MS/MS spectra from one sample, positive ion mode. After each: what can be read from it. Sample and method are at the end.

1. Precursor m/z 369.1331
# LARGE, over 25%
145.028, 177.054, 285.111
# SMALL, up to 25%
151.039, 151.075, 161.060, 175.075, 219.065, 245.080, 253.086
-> Neutral formula C21H20O6 ([M+H]+); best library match curcumin, SMILES COc1cc(C=CC(=O)CC(=O)C=Cc2ccc(O)c(OC)c2)ccc1O. Alternative with the same formula: COc1cc(C=CC(=O)C=C(O)C=Cc2ccc(O)c(OC)c2)ccc1O. Compound class: Phenylpropanoids and polyketides > Diarylheptanoids. Eluted at 326 s.
Peaks:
  285.111 C17H17O4+ loss of C4H4O2
  253.086 C16H13O3+ loss of C5H8O3
  245.080 C14H13O4+ loss of C7H8O2
  219.065 C12H11O4+ loss of C9H10O2
  177.054 C10H9O3+ loss of C11H12O3
  175.075 C11H11O2+ loss of C10H10O4
  161.060 C10H9O2+
  151.075 C9H11O2+
  151.039 C8H7O3+
  145.028 C9H5O2+

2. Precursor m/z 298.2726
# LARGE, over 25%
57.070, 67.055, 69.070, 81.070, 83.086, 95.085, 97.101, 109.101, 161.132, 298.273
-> Composition C18H36NO2+; not identified further. Eluted at 326 s.
Peaks:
  298.273 C18H36NO2+ (precursor)
  161.132 C12H17+ loss of C6H19NO2
  109.101 C8H13+ loss of C10H23NO2
  97.101 C7H13+
  95.085 C7H11+
  83.086 C6H11+
  81.070 C6H9+
  69.070 C5H9+
  67.055 C5H7+
  57.070 C4H9+

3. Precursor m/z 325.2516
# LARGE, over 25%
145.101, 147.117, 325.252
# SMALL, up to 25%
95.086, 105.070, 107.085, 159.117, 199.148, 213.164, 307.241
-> Composition C23H33O+; not identified further. Eluted at 328 s.
Peaks:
  325.252 C23H33O+ (precursor)
  307.241 C23H31+ loss of H2O
  213.164 C16H21+ loss of C7H12O
  199.148 C15H19+ loss of C8H14O
  159.117 C12H15+ loss of C11H18O
  147.117 C11H15+ loss of C12H18O
  145.101 C11H13+ loss of C12H20O
  107.085 C8H11+
  105.070 C8H9+
  95.086 C7H11+

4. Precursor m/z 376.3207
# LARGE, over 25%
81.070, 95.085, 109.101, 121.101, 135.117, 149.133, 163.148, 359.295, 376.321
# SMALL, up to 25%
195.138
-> Composition C24H42NO2+; not identified further. Likely class: Steroids and steroid derivatives. Eluted at 330 s.
Peaks:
  376.321 C24H42NO2+ (precursor)
  359.295 C24H39O2+ loss of NH3
  195.138 C12H19O2+ loss of C12H23N
  163.148 C12H19+
  149.133 C11H17+
  135.117 C10H15+
  121.101 C9H13+
  109.101 C8H13+
  95.085 C7H11+
  81.070 C6H9+

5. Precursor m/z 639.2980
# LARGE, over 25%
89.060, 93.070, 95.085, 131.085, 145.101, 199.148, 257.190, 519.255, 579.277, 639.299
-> C30H48NaO13+; most likely C30H48O13 as [M+Na]+. No structure assigned. This ion alone may not settle the call. Eluted at 336 s.
Peaks:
  639.299 C30H48NaO13+ (precursor)
  579.277 C28H44NaO11+ loss of C2H4O2
  519.255 C26H40NaO9+ loss of C4H8O4
  257.190 C18H25O+
  199.148 C15H19+
  145.101 C11H13+
  131.085 C10H11+
  95.085 C7H11+
  93.070 C7H9+
  89.060 C4H9O2+

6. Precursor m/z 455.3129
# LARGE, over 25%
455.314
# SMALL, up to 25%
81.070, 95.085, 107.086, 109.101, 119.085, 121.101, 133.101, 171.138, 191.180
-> C27H44NaO4+; most likely C27H44O4 as [M+Na]+. No structure assigned. This ion alone may not settle the call. Eluted at 336 s.
Peaks:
  455.314 C27H44NaO4+ (precursor)
  191.180 C14H23+
  171.138 C10H19O2+
  121.101 C9H13+
  119.085 C9H11+
  109.101 C8H13+
  107.086 C8H11+
  95.085 C7H11+
  81.070 C6H9+

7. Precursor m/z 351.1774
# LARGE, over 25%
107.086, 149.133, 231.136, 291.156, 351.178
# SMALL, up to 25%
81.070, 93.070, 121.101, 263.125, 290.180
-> C17H28NaO6+; most likely C17H28O6 as [M+Na]+. No structure assigned. Eluted at 338 s.
Peaks:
  351.178 C17H28NaO6+ (precursor)
  291.156 C15H24NaO4+ loss of C2H4O2
  263.125 C13H20NaO4+ loss of C4H8O2
  231.136 C13H20NaO2+ loss of C4H8O4
  149.133 C11H17+
  121.101 C9H13+
  107.086 C8H11+
  93.070 C7H9+
  81.070 C6H9+

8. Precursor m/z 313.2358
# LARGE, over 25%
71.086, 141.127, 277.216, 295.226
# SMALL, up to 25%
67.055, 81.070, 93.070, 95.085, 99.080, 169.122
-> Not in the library, but it fragments like FA 18:2;O offset by +15.9949 = +O. Formula C18H32O4, [M+H]+. Probably an extra oxygen (hydroxylated or oxidized form); the site is not known. The formula is firmer than the structure. Eluted at 342 s.
Peaks:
  295.226 C18H31O3+ loss of H2O
  277.216 C18H29O2+ loss of 2 H2O
  169.122 C10H17O2+ loss of C8H16O2
  99.080 C6H11O+
  95.085 C7H11+
  93.070 C7H9+
  81.070 C6H9+
  71.086 C5H11+
  67.055 C5H7+

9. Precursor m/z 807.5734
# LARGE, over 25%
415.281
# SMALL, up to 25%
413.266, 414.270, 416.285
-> Composition C48H80NaO8+; not identified further. Likely class: Steroids and steroid derivatives. Eluted at 343 s.
Peaks:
  415.281 C24H40NaO4+
  413.266 C24H38NaO4+

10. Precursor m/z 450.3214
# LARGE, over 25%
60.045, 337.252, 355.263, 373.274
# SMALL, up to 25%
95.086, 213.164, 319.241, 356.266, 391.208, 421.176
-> Ion formula probably C26H44NO5+. Likely class: Steroids and steroid derivatives. Eluted at 344 s.
Peaks:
  373.274 C24H37O3+ loss of C2H7NO2
  355.263 C24H35O2+ loss of C2H9NO3
  337.252 C24H33O+ loss of C2H11NO4
  319.241 C24H31+ loss of C2H13NO5
  213.164 C16H21+
  95.086 C7H11+

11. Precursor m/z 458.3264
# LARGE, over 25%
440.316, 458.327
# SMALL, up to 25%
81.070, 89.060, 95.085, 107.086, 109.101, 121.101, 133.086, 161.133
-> Composition C28H44NO4+; not identified further. Eluted at 347 s.
Peaks:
  458.327 C28H44NO4+ (precursor)
  440.316 C28H42NO3+ loss of H2O
  161.133 C12H17+
  121.101 C9H13+
  109.101 C8H13+
  107.086 C8H11+
  95.085 C7H11+
  81.070 C6H9+

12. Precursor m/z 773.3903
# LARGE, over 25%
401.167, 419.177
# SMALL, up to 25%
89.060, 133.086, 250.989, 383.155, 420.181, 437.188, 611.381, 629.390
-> Unassigned. Eluted at 348 s.

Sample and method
Sample origin: Homo sapiens
Instrument: Q Exactive
Study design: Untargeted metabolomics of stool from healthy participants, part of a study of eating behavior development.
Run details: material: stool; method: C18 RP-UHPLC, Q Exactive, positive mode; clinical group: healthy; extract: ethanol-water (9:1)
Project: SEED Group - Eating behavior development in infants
Keywords: Metabolomics
